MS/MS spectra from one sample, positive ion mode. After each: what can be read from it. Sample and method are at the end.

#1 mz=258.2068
70.0655 4 C4H8N+
95.0857 2 C7H11+
222.1856 9 C14H24NO+ (loss of 2 H2O)
240.1962 49 C14H26NO2+ (loss of H2O)
241.1996 8
258.2067 100 C14H28NO3+ (precursor)
Best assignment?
Ion C14H28NO3+, likely [M+H]+ of C14H27NO3; structure open. (p = 0.95). RT 129 s.
Candidates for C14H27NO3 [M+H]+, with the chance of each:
- CC1NC(CCCCCCCC(=O)O)CCC1O, p=0.21
- something else, p=0.79

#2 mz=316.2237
86.0966 90 C5H12N+
87.0999 5
132.1024 4 C6H14NO2+
157.1338 100 C8H17N2O+
158.1370 9
185.1292 24 C9H17N2O2+
What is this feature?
Ion C15H30N3O4+, likely [M+H]+ of C15H29N3O4; structure open. (p = 1.00). RT 129 s.
Candidates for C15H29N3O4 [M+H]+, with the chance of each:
- Ala-Ile-Ile, CCC(C)C(NC(=O)C(NC(=O)C(C)N)C(C)CC)C(=O)O, p=0.08
- Ala-Ile-Leu, CCC(C)C(NC(=O)C(C)N)C(=O)NC(CC(C)C)C(=O)O, p=0.06
- Ala-Leu-Ile, CCC(C)C(NC(=O)C(CC(C)C)NC(=O)C(C)N)C(=O)O, p=0.05
- Ala-Leu-Leu, CC(C)CC(NC(=O)C(CC(C)C)NC(=O)C(C)N)C(=O)O, p=0.03
- something else, p=0.78

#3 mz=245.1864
55.0548 5 C4H7+
72.0811 100 C4H10N+
73.0845 5
86.0966 39 C5H12N+
121.1016 14 C9H13+
146.1181 65 C7H16NO2+ (loss of C5H9NO)
147.1215 5
245.1864 6 C12H25N2O3+ (precursor)
Identity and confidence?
Ion C12H25N2O3+, likely [M+H]+ of C12H24N2O3; structure open. Likely class: Carboxylic acids and derivatives. (p = 0.99). RT 132 s.

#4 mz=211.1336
69.0703 13 C5H9+ (piece *CC=CCC)
93.0701 12 C7H9+
133.1018 100 C10H13+ (loss of C2H6O3)
134.1051 11
135.1174 12
147.1174 22 C11H15+ (loss of CH2O2 + H2O)
151.1122 71 C10H15O+ (piece *C1CCC(=O)C1CC=CCC)
155.0707 20 C8H11O3+ (piece *CC1C(=O)CCC1CC(=O)O)
193.1233 28 C12H17O2+ (loss of H2O)
211.1336 19 C12H19O3+ (precursor)
Best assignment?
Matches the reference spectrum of Jasmonic acid. Formula C12H18O3, ion [M+H]+, structure CCC=CCC1C(=O)CCC1CC(=O)O. (Lipids and lipid-like molecules / Fatty Acyls). RT 134 s.

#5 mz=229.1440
81.0701 25 C6H9+
99.0806 91 C6H11O+
109.1015 24 C8H13+
133.1017 100 C10H13+ (loss of C2H8O4)
147.1173 22 C11H15+ (loss of CH6O4)
151.1121 77 C10H15O+ (loss of C2H6O3)
155.0706 21 C8H11O3+ (loss of C4H10O)
175.1123 14 C12H15O+ (loss of 3 H2O)
193.1232 38 C12H17O2+ (loss of 2 H2O)
211.1335 33 C12H19O3+ (loss of H2O)
What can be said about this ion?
Level 4: C12H20O4 | [M+H]+. RT 135 s.

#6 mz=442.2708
72.0812 54 C4H10N+
86.0966 16 C5H12N+
107.0494 15 C7H7O+
205.1342 16 C12H17N2O+
206.1183 100 C12H16NO2+
207.1216 13
220.1336 7 C13H18NO2+
276.2074 8 C16H26N3O+
277.1916 8 C16H25N2O2+
442.2708 50 C25H36N3O4+ (precursor)
What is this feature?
Ion C25H36N3O4+, likely [M+H]+ of C25H35N3O4; structure open. Likely class: Phenols. (p = 0.96). RT 136 s.
Candidates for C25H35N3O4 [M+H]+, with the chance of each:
- NCCCCN(CCCNC(=O)CCc1ccc(O)cc1)C(=O)CCc1ccc(O)cc1 (in silico), p=0.17
- O=C(CCc1ccc(O)cc1)NCCCCNCCCNC(=O)CCc1ccc(O)cc1 (in silico), p=0.03
- something else, p=0.80

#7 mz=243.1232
119.0860 73 C9H11+
133.1017 18 C10H13+
137.0967 21 C9H13O+
161.0963 37 C11H13O+ (loss of CH6O4)
165.0914 62 C10H13O2+ (loss of C2H6O3)
179.1072 100 C11H15O2+ (loss of CH2O2 + H2O)
180.1105 14
189.0917 16 C12H13O2+ (loss of 3 H2O)
207.1022 18 C12H15O3+ (loss of 2 H2O)
225.1125 12 C12H17O4+ (loss of H2O)
What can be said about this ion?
The ion is C12H19O5+. (p = 1.00). RT 137 s.

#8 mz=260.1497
119.0860 37 C9H11+
137.0967 10 C9H13O+
161.0963 24 C11H13O+ (loss of CH9NO4)
165.0914 55 C10H13O2+ (loss of C2H9NO3)
179.1072 100 C11H15O2+ (loss of CH7NO3)
180.1105 12
189.0917 16 C12H13O2+ (loss of H9NO3)
207.1022 26 C12H15O3+ (loss of 2 H2O + NH3)
225.1125 49 C12H17O4+ (loss of H2O + NH3)
243.1231 16 C12H19O5+ (loss of NH3)
Which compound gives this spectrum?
The ion is C12H22NO5+. (p = 1.00). RT 137 s.

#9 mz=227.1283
121.1017 100 C9H13+
122.1049 9
133.1018 9 C10H13+ (loss of C2H6O4)
163.1120 21 C11H15O+ (loss of CH2O2 + H2O)
163.9406 15
167.0707 16 C9H11O3+ (loss of C3H8O)
181.1230 13 C11H17O2+ (loss of CH2O2)
181.9516 10
191.1074 23 C12H15O2+ (loss of 2 H2O)
227.1283 10 C12H19O4+ (precursor)
Best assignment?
The ion is C12H19O4+. (p = 1.00). RT 139 s.

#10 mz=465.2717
72.0812 38 C4H10N+
86.0966 47 C5H12N+
120.0812 100 C8H10N+
121.0845 9
185.1656 41 C10H21N2O+
186.1690 5
213.1605 27 C11H21N2O2+
235.1081 5 C12H15N2O3+
253.1188 34 C12H17N2O4+
254.1223 5
Which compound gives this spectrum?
The ion is C23H37N4O6+. Likely class: Polypeptides. (p = 1.00). RT 141 s.

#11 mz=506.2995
72.0811 47 C4H10N+
84.0446 35 C4H6NO+
86.0966 100 C5H12N+
101.0712 75 C4H9N2O+
166.0866 34 C9H12NO2+
185.1655 54 C10H21N2O+
231.1131 27 C13H15N2O2+
276.1346 92 C14H18N3O3+
277.1186 55 C14H17N2O4+
294.1451 32 C14H20N3O4+
Which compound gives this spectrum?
Ion C25H40N5O6+, likely [M+H]+ of C25H39N5O6; structure open. Likely class: Polypeptides. (p = 0.99). RT 144 s.
Candidates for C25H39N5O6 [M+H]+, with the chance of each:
- CCC(C)C(N)C(=O)NC(C(=O)NC(CCC(N)=O)C(=O)NC(Cc1ccccc1)C(=O)O)C(C)C (in silico), p=0.20
- something else, p=0.80

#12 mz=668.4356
70.0655 29 C4H8N+
72.0811 13 C4H10N+
86.0966 41 C5H12N+
130.0504 6 C5H8NO3+
147.0769 26 C5H11N2O3+
185.1655 32 C10H21N2O+
213.1604 54 C11H21N2O2+
244.1295 100 C10H18N3O4+
245.1332 11
326.2441 22 C17H32N3O3+
Best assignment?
Ion C32H58N7O8+, likely [M+H]+ of C32H57N7O8; structure open. (p = 0.93). RT 145 s.

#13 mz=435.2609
72.0811 51 C4H10N+
86.0966 61 C5H12N+
120.0812 100 C8H10N+
121.0845 9
185.1655 57 C10H21N2O+
186.1690 6
213.1604 26 C11H21N2O2+
223.1081 55 C11H15N2O3+
224.1117 7
348.1236 5
Best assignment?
Ion C22H35N4O5+, likely [M+H]+ of C22H34N4O5; structure open. (p = 1.00). RT 148 s.
Candidates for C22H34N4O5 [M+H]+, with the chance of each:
- CC(C)CC(NC(=O)C(N)C(C)C)C(=O)NC(Cc1ccccc1)C(=O)NCC(=O)O (in silico), p=0.12
- CCC(C)C(NC(=O)C(N)C(C)C)C(=O)NC(Cc1ccccc1)C(=O)NCC(=O)O (in silico), p=0.03
- something else, p=0.85

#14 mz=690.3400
70.0655 36 C4H8N+
86.0966 13 C5H12N+
116.0710 15 C5H10NO2+
213.1240 100 C10H17N2O3+
214.1275 12
248.0954 4 C10H18NO4S+
301.1219 5
329.1170 7 C14H21N2O5S+
Best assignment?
The ion is C30H52N5O11S+. (p = 0.91). RT 154 s.

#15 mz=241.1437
69.0339 32 C4H5O+
69.0703 30 C5H9+
93.0701 27 C7H9+
95.0857 29 C7H11+
111.0808 41 C7H11O+
129.0551 34 C6H9O3+
129.0915 36 C7H13O2+
157.0862 37 C8H13O3+ (loss of C5H8O)
195.1389 30 C12H19O2+ (loss of CH2O2)
241.1438 100 C13H21O4+ (precursor)
Which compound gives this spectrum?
The ion is best explained as C13H21O4+. RT 157 s.

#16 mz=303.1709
84.0810 28 C5H10N+
124.0763 22 C7H10NO+
180.1026 100 C10H14NO2+
181.1059 10
257.1653 5 C16H21N2O+ (loss of CH2O2)
303.1710 9 C17H23N2O3+ (precursor)
What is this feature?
Best ion formula, uncertain: C17H23N2O3+. (p = 0.53). RT 159 s.

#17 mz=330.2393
70.0656 7 C4H8N+
72.0812 6 C4H10N+
81.0702 5 C6H9+
84.0810 11 C5H10N+
86.0967 100 C5H12N+
93.0702 5 C7H9+
120.0813 7 C8H10N+
146.1182 37 C7H16NO2+
157.1339 63 C8H17N2O+
185.1292 19 C9H17N2O2+
Identity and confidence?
Ion C16H32N3O4+, likely [M+H]+ of C16H31N3O4; structure open. Likely class: Polypeptides. (p = 0.97). RT 161 s.

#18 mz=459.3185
74.0604 31 C3H8NO+
86.0966 100 C5H12N+
132.1025 11 C6H14NO2+
187.1449 10 C9H19N2O2+
199.1814 45 C11H23N2O+
215.1395 11 C10H19N2O3+
227.1758 17 C12H23N2O2+
233.1500 48 C10H21N2O4+
234.1537 5
328.2236 8 C16H30N3O4+
What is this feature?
Ion C22H43N4O6+, likely [M+H]+ of C22H42N4O6; structure open. Likely class: Polypeptides. (p = 1.00). RT 161 s.

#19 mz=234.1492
59.0497 7 C3H7O+
148.0762 20 C9H10NO+ (loss of C5H10O)
159.0656 16
176.1076 18 C11H14NO+ (loss of C3H6O)
188.1077 5 C12H14NO+ (loss of C2H6O)
190.1234 5 C12H16NO+ (loss of C2H4O)
192.1391 26 C12H18NO+ (loss of C2H2O)
201.1156 9 C13H15NO+•
216.1387 37 C14H18NO+ (loss of H2O)
234.1493 100 C14H20NO2+ (precursor)
What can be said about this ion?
The ion is C14H20NO2+. (p = 0.97). RT 164 s.

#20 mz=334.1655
107.0494 32 C7H7O+
133.0654 56 C9H9O+
145.0653 11 C10H9O+
161.0600 6 C10H9O2+
187.0761 24 C12H11O2+
205.0866 14 C12H13O3+
239.1070 6 C16H15O2+ (loss of C2H9NO3)
263.1071 18 C18H15O2+ (loss of H9NO3)
281.1178 100 C18H17O3+ (loss of 2 H2O + NH3)
282.1211 23
What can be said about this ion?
Ion C18H24NO5+, likely [M+NH4]+ of C18H20O5; structure open. (p = 0.97). RT 164 s.

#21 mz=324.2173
86.0967 100 C5H12N+
91.0544 27 C7H7+
105.0702 32 C8H9+
131.0862 29 C10H11+
132.1026 62 C6H14NO2+
133.1018 88 C10H13+
147.1174 36 C11H15+
151.1122 27 C10H15O+
175.1124 31 C12H15O+
193.1233 22 C12H17O2+
Best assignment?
C18H29NO4, [M+H]+: JA-L-Ile or an isomer (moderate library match). O=C1CCC(CC(=O)NC(C(=O)O)C(C)CC)C1CC=CCC. RT 165 s.

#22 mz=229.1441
81.0701 24 C6H9+
105.0702 16 C8H9+
119.0860 18 C9H11+
121.1016 13 C9H13+
123.1172 21 C9H15+
147.1174 100 C11H15+ (loss of CH6O4)
157.1014 15 C12H13+ (loss of H8O4)
165.1278 42 C11H17O+ (loss of CH2O2 + H2O)
175.1123 24 C12H15O+ (loss of 3 H2O)
229.1439 89 C12H21O4+ (precursor)
Identity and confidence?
The ion is C12H21O4+. (p = 1.00). RT 167 s.

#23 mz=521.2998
86.0967 100 C5H12N+
120.0812 18 C8H10N+
166.0867 21 C9H12NO2+
199.1814 36 C11H23N2O+
215.1395 7 C10H19N2O3+
227.1758 21 C12H23N2O2+
231.1132 16 C13H15N2O2+
243.1344 8 C11H19N2O4+
277.1188 36 C14H17N2O4+
278.1223 6
What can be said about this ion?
Ion C26H41N4O7+, likely [M+H]+ of C26H40N4O7; structure open. (p = 1.00). RT 168 s.
Candidates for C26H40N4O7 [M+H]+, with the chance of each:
- CCC(C)C(N)C(=O)NC(C(=O)NC(CCC(=O)O)C(=O)NC(Cc1ccccc1)C(=O)O)C(C)CC (in silico), p=0.11
- CCC(C)C(N)C(=O)NC(CC(C)C)C(=O)NC(CCC(=O)O)C(=O)NC(Cc1ccccc1)C(=O)O (in silico), p=0.04
- CCC(C)C(NC(=O)C(N)CC(C)C)C(=O)NC(CCC(=O)O)C(=O)NC(Cc1ccccc1)C(=O)O (in silico), p=0.04
- something else, p=0.81

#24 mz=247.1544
81.0702 26 C6H9+
105.0702 20 C8H9+
107.0859 18 C8H11+
119.0860 16 C9H11+
123.1173 19 C9H15+
147.1175 82 C11H15+
165.1279 44 C11H17O+ (loss of CH6O4)
175.1124 25 C12H15O+ (loss of H8O4)
193.1233 18 C12H17O2+ (loss of 3 H2O)
229.1440 100 C12H21O4+ (loss of H2O)
Identity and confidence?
Ion C12H23O5+, likely [M+H]+ of C12H22O5; structure open. (p = 0.96). RT 170 s.
Candidates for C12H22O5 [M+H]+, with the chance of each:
- 3-hydroxydodecanedioic acid, O=C(O)CCCCCCCCC(O)CC(=O)O, p=0.30
- 6-hydroxydodecanedioic acid, O=C(O)CCCCCC(O)CCCCC(=O)O, p=0.08
- 5-hydroxydodecanedioic acid, O=C(O)CCCCCCC(O)CCCC(=O)O, p=0.05
- something else, p=0.57

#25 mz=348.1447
221.0965 6 C16H13O+
249.0914 11 C17H13O2+ (loss of CH9NO4)
267.1021 29 C17H15O3+ (loss of CH7NO3)
268.1054 6
295.0970 100 C18H15O4+ (loss of 2 H2O + NH3)
296.1004 21
313.1075 9 C18H17O5+ (loss of H2O + NH3)
What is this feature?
Ion C18H22NO6+, likely [M+NH4]+ of C18H18O6; structure open. (p = 0.99). RT 173 s.
Candidates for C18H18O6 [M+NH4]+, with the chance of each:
- O=C(O)CCc1ccc(O)c(-c2cc(CCC(=O)O)ccc2O)c1, p=0.21
- 2,2-bis(3-hydroxyphenyl)hexanedioic acid, O=C(O)CCCC(C(=O)O)(c1cccc(O)c1)c1cccc(O)c1, p=0.05
- something else, p=0.74

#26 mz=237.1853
81.0702 31 C6H9+
95.0858 100 C7H11+
97.1015 13 C7H13+
107.0859 12 C8H11+
109.1016 46 C8H13+
121.1017 29 C9H13+
123.1173 20 C9H15+
139.1124 10 C9H15O+ (loss of C6H10O)
177.1644 13 C13H21+ (loss of C2H4O2)
237.1854 29 C15H25O2+ (precursor)
What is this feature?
Ion C15H25O2+, likely [M+H]+ of C15H24O2; structure open. (p = 0.87). RT 173 s.

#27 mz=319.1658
124.0763 5 C7H10NO+
148.0763 97 C9H10NO+
149.0795 9
166.0867 100 C9H12NO2+
167.0900 10
194.0822 56 C10H12NO3+
195.0854 7
273.1602 25 C16H21N2O2+ (loss of CH2O2)
274.1640 5
301.1552 14 C17H21N2O3+ (loss of H2O)
Annotation?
Ion C17H23N2O4+, likely [M+H]+ of C17H22N2O4; structure open. (p = 0.96). RT 176 s.

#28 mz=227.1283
67.0547 24 C5H7+
83.0494 32 C5H7O+
111.0444 100 C6H7O2+
111.0808 32 C7H11O+
121.1017 21 C9H13+
135.1174 33 C10H15+ (loss of C2H4O4)
153.1278 57 C10H17O+ (loss of C2H2O3)
163.1120 67 C11H15O+ (loss of CH2O2 + H2O)
181.1229 70 C11H17O2+ (loss of CH2O2)
191.1074 39 C12H15O2+ (loss of 2 H2O)
Best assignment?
The ion is C12H19O4+. May be an in-source fragment. (p = 1.00). RT 178 s.

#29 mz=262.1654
109.1016 12 C8H13+
111.0444 30 C6H7O2+
153.1279 12 C10H17O+
163.1120 33 C11H15O+ (loss of CH9NO4)
181.1229 42 C11H17O2+ (loss of CH7NO3)
191.1074 63 C12H15O2+ (loss of H9NO3)
192.1107 9
209.1178 18 C12H17O3+ (loss of 2 H2O + NH3)
227.1282 100 C12H19O4+ (loss of H2O + NH3)
228.1316 14
Which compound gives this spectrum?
Ion C12H24NO5+, likely [M+NH4]+ of C12H20O5; structure open. (p = 0.99). RT 179 s.
Candidates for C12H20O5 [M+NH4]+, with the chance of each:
- 4-Oxododecanedioic acid, O=C(O)CCCCCCCC(=O)CCC(=O)O, p=0.30
- 6-Oxododecanedioic acid, O=C(O)CCCCCC(=O)CCCCC(=O)O, p=0.04
- something else, p=0.66

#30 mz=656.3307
86.0966 32 C5H12N+
120.0812 100 C8H10N+
121.0845 8
187.1448 56 C9H19N2O2+
213.0876 9 C9H13N2O4+
215.1394 26 C10H19N2O3+
249.1238 37 C13H17N2O3+
277.1188 42 C14H17N2O4+
360.1559 23 C18H22N3O5+
378.1665 21 C18H24N3O6+
What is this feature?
Ion C33H46N5O9+, likely [M+H]+ of C33H45N5O9; structure open. Likely class: Carboxylic acids and derivatives. (p = 1.00). RT 181 s.
Candidates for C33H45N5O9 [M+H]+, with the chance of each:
- CCC(C)C(NC(=O)C(NC(=O)C(CCC(=O)O)NC(=O)C(N)Cc1ccccc1)C(C)O)C(=O)NC(Cc1ccccc1)C(=O)O (in silico), p=0.07
- CC(C)CC(NC(=O)C(NC(=O)C(CCC(=O)O)NC(=O)C(N)Cc1ccccc1)C(C)O)C(=O)NC(Cc1ccccc1)C(=O)O (in silico), p=0.06
- something else, p=0.87

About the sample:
Organism or sample type: Mus musculus
Acquired on: Q-Exactive
Study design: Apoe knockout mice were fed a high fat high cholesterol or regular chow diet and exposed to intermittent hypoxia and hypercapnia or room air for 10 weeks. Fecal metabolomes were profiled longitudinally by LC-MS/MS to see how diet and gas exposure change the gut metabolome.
Genotype: Apoe knockout
Material: feces
Dataset: ApoEKO IHC mousegut
Repository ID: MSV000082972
